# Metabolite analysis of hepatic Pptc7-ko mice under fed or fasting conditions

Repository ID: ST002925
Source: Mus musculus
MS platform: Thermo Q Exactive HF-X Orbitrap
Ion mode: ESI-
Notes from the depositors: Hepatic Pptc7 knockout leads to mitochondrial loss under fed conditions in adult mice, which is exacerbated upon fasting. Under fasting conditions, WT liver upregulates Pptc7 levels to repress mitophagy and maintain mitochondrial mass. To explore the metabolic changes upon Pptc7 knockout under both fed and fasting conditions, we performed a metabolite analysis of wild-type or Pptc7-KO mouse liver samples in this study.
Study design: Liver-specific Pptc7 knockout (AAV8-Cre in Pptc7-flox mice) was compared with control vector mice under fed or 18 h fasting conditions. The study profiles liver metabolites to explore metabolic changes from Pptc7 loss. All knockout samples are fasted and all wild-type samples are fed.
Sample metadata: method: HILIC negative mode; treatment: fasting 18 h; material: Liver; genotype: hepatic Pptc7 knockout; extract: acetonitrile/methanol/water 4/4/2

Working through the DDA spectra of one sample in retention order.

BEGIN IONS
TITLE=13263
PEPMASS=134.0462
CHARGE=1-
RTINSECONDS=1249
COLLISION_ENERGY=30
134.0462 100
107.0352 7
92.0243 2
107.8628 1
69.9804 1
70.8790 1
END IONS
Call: Composition C5H4N5-; not identified further. Confidence 1.00.
Assigned peaks: 134.0462 C5H4N5- (precursor); 107.0352 C4H3N4- (loss of HCN); 92.0243 C4H2N3- (loss of CH2N2)

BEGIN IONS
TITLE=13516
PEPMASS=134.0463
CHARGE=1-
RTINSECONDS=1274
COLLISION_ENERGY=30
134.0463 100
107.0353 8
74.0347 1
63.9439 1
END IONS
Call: Composition C5H4N5-; not identified further. Confidence 0.98.
Assigned peaks: 134.0463 C5H4N5- (precursor); 107.0353 C4H3N4- (loss of HCN)

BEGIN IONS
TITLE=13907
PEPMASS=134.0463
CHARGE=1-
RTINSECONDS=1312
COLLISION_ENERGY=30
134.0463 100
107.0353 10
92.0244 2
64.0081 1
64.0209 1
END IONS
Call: Composition C5H4N5-; not identified further. Confidence 1.00.
Assigned peaks: 134.0463 C5H4N5- (precursor); 107.0353 C4H3N4- (loss of HCN); 92.0244 C4H2N3- (loss of CH2N2)

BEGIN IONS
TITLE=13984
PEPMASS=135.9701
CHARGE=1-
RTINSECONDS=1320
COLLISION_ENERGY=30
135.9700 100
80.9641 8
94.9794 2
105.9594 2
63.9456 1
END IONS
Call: Ion C2H2NO4S-, likely [M-H]- of C2H3NO4S; structure open. Confidence 0.95.
Candidates for C2H3NO4S [M-H]-, with the chance of each: 19% isocyanatomethanesulfonic acid, O=C=NCS(=O)(=O)O; 5% O=C1COS(=O)(=O)N1 (in silico); 76% other
Assigned peaks: 135.9700 C2H2NO4S- (precursor); 105.9594 CNO3S- (loss of CH2O); 80.9641 HO3S- (loss of C2HNO)

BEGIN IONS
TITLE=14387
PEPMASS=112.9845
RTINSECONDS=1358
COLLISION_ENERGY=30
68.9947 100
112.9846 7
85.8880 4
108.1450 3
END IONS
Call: No annotation.

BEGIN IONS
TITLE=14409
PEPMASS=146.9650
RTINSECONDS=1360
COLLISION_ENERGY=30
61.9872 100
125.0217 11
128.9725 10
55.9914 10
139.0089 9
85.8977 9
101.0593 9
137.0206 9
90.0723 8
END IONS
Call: Unassigned.

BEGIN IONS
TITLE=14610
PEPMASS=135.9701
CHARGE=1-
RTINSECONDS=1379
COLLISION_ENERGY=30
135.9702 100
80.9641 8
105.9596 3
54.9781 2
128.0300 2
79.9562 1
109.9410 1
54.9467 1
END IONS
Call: Ion C2H2NO4S-, likely [M-H]- of C2H3NO4S; structure open. Confidence 0.95.
Candidates for C2H3NO4S [M-H]-, with the chance of each: 19% isocyanatomethanesulfonic acid, O=C=NCS(=O)(=O)O; 5% O=C1COS(=O)(=O)N1 (in silico); 76% other
Assigned peaks: 135.9702 C2H2NO4S- (precursor); 105.9596 CNO3S- (loss of CH2O); 80.9641 HO3S- (loss of C2HNO)
